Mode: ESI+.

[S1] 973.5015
423.363: 999 = C30H47O+ / 141.018: 873 = C6H5O4+ / 441.374: 870 = C30H49O2+ / 159.029: 691 = C6H7O5+ / 177.041: 552 = C6H9O6+ / 353.074: 380 = C12H17O12+ / 439.358: 356 = C30H47O2+ / 424.367: 343 / 442.377: 325 / 317.050: 257 = C12H13O10+
Which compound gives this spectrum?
C48H77O20+; most likely C48H76O20 as [M+H]+. No structure assigned. RT 5.6 min.

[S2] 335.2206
335.221: 999 = C18H32NaO4+ (precursor) / 137.057: 125 = C6H10NaO2+ / 149.062: 122 / 150.065: 66
What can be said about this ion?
Ion formula C18H32NaO4+; adduct and structure open. RT 6.0 min.

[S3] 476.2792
335.259: 999 = C21H35O3+ / 336.263: 295 / 304.265: 275 = C20H34NO+ / 184.073: 119 = C5H15NO4P+ / 95.086: 75 = C7H11+ / 261.225: 70 / 121.101: 65 = C9H13+ / 135.117: 58 = C10H15+ / 107.086: 53 = C8H11+ / 109.102: 51 = C8H13+
Identity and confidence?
Ion formula C23H43NO7P+; adduct and structure open. RT 6.5 min.

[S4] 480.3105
339.293: 999 / 313.276: 613 = C19H37O3+ / 340.295: 272 / 308.295: 170 = C20H38NO+ / 155.010: 142 = C3H8O5P+ / 135.118: 52 = C10H15+ / 309.301: 48 / 98.985: 36 / 97.102: 35
Identity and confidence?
Level 3: LPE 18:1 | C23H46NO7P | [M+H]+. RT 7.1 min.

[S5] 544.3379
485.266: 999 = C23H43NaO7P+ / 486.268: 302 / 104.110: 227 / 339.293: 185 = C24H37N+• / 146.981: 145 = C2H5NaO4P+ / 544.339: 129 = C26H52NNaO7P+ (precursor) / 504.350: 52 / 340.292: 44 / 541.348: 38
Best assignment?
C26H52NNaO7P+; most likely C26H52NO7P as [M+Na]+. No structure assigned. RT 7.2 min.

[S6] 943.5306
425.380: 999 = C30H49O+ / 426.383: 362 / 407.370: 306 = C30H47+ / 163.060: 245 = C6H11O5+ / 141.018: 195 = C6H5O4+ / 205.196: 143 = C15H25+ / 408.370: 140 / 159.030: 125 = C6H7O5+ / 583.404: 123 / 601.412: 106 = C36H57O7+
Which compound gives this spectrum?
C48H79O18+; most likely C48H78O18 as [M+H]+. No structure assigned. RT 7.4 min.

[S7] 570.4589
133.087: 999 = C6H13O3+ / 371.231: 583 = C16H35O9+ / 89.060: 504 = C4H9O2+ / 177.112: 405 = C8H17O4+ / 221.139: 187 = C10H21O5+ / 372.233: 171 / 327.202: 89 = C14H31O8+ / 570.459: 87 = C29H64NO9+ (precursor) / 283.177: 83 = C12H27O7+ / 134.088: 71
Annotation?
C29H64NO9+; most likely C29H60O9 as [M+NH4]+. No structure assigned. RT 8.1 min.
Chance of each structure for C29H60O9 [M+NH4]+: CCCCCCCCCCCC(C)OCCOCCOCCOCCOCCOCCOCCOCCO: 0.26; CCCCCCCCCCCCCOCCOCCOCCOCCOCCOCCOCCOCCO: 0.14; CCCCCCCCCCC(CC)OCCOCCOCCOCCOCCOCCOCCOCCO (in silico): 0.04; CCCCCCC(CCCCCC)OCCOCCOCCOCCOCCOCCOCCOCCO (in silico): 0.03; none of these: 0.53

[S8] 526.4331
133.087: 999 / 327.203: 866 = C14H31O8+ / 89.061: 496 / 523.603: 352 / 177.114: 333 / 178.114: 126 / 328.206: 125 / 283.176: 82 = C12H27O7+ / 524.601: 72 / 134.091: 69
Which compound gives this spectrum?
C27H60NO8+; most likely C27H56O8 as [M+NH4]+. No structure assigned. RT 8.1 min.
Chance of each structure for C27H56O8 [M+NH4]+: CCCCCCCCCCCCCOCCOCCOCCOCCOCCOCCOCCO: 0.19; CCCCCCCCCCCC(C)OCCOCCOCCOCCOCCOCCOCCO (in silico): 0.10; none of these: 0.71

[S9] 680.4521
184.075: 999 = C5H15NO4P+ / 680.455: 103 = C34H67NO10P+ (precursor) / 185.079: 102 / 365.143: 27 / 677.450: 26
Which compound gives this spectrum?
Ion formula C34H67NO10P+; adduct and structure open. RT 8.3 min.

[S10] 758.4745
164.009: 999 = C2H8NNaO4P+ / 184.074: 956 / 617.458: 927 / 758.476: 640 = C41H70NNaO8P+ (precursor) / 595.472: 603 / 715.431: 561 = C39H65NaO8P+ / 120.965: 377 / 618.459: 318 / 716.437: 241 / 575.506: 175
What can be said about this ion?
Ion formula C41H70NNaO8P+; adduct and structure open. RT 9.7 min.

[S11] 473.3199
361.193: 999 = C21H30O3P+ / 305.131: 656 = C17H22O3P+ / 249.070: 281 / 362.197: 238 / 417.254: 179 = C25H38O3P+ / 306.133: 65 / 418.255: 63 / 363.199: 49 / 147.119: 44 / 473.320: 44 = C29H46O3P+ (precursor)
Identity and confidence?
C29H46O3P+; most likely C29H45O3P as [M+H]+. No structure assigned. RT 9.8 min.
Chance of each structure for C29H45O3P [M+H]+: CC(C)(C)c1ccc(OP(C)(=O)Oc2ccc(C(C)(C)C)cc2C(C)(C)C)c(C(C)(C)C)c1: 0.25; bis(2,4-ditert-butylphenyl) methyl phosphite, COP(Oc1ccc(C(C)(C)C)cc1C(C)(C)C)Oc1ccc(C(C)(C)C)cc1C(C)(C)C: 0.14; Cc1cc(C(C)(C)C)c(OP(O)Oc2ccc(C(C)(C)C)cc2C(C)(C)C)c(C(C)(C)C)c1: 0.11; none of these: 0.50

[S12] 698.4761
557.460: 999 = C36H61O4+ / 558.459: 392 / 575.502: 356 = C37H67O4+ / 573.491: 150 = C37H65O4+ / 335.263: 137 = C24H33N+• / 576.512: 130 = C37H68O4+• / 597.487: 115 / 577.523: 87 = C37H69O4+ / 121.101: 83 = C9H13+ / 263.236: 77
Best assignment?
phosphatidylethanolamine; PE 33:4; C38H68NO8P; [M+H]+. RT 9.9 min.

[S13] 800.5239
800.523: 999 = C44H76NNaO8P+ (precursor) / 184.074: 934 / 146.982: 869 = C2H5NaO4P+ / 617.456: 682 / 741.449: 589 = C41H67NaO8P+ / 618.461: 380 / 742.452: 366 = C41H68NaO8P+• / 595.474: 267 / 596.480: 165 / 659.593: 121
Annotation?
Ion formula C44H76NNaO8P+; adduct and structure open. RT 9.9 min.

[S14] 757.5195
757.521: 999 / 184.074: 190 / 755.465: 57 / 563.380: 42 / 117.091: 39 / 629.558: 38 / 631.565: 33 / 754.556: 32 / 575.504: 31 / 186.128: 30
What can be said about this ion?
Unknown. RT 10.0 min.

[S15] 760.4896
164.010: 999 = C2H8NNaO4P+ / 619.473: 865 / 760.489: 791 = C41H72NNaO8P+ (precursor) / 184.074: 487 / 597.489: 475 / 717.448: 434 = C39H67NaO8P+ / 120.966: 364 / 620.481: 358 / 598.491: 231 / 718.452: 229
What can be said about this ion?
Ion formula C41H72NNaO8P+; adduct and structure open. RT 10.1 min.

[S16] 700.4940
559.474: 999 = C36H63O4+ / 575.506: 454 = C37H67O4+ / 560.478: 400 / 573.489: 172 = C37H65O4+ / 576.508: 172 / 337.276: 138 = C21H37O3+ / 577.516: 130 / 599.502: 107 / 603.535: 94 / 261.224: 93 = C18H29O+
Annotation?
Lipid: PE 33:3 (C38H70NO8P, [M+H]+). Sum composition; the individual chains are not resolved. RT 10.2 min.

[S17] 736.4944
599.505: 999 / 600.509: 269 / 263.238: 105 = C18H31O+ / 164.009: 87 = C2H8NNaO4P+ / 736.487: 77 = C39H72NNaO8P+ (precursor) / 595.470: 77 = C37H64NaO4+ / 573.487: 65 / 337.276: 65 = C21H37O3+ / 306.279: 64 / 693.448: 51 = C37H67NaO8P+
What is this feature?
C39H72NNaO8P+; most likely C39H72NO8P as [M+Na]+. No structure assigned. Class: Glycerophospholipids. RT 10.8 min.

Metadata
Source given for the study: food metagenome
Instrument: maXis
Preparation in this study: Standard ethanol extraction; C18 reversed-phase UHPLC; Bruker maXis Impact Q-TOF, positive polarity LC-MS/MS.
Sample: extract: ethanol; method: C18 RP-UHPLC, positive mode, maXis Impact; material: bean
Data set: GFOP - Food - Plate12 fruit vegetable
Repository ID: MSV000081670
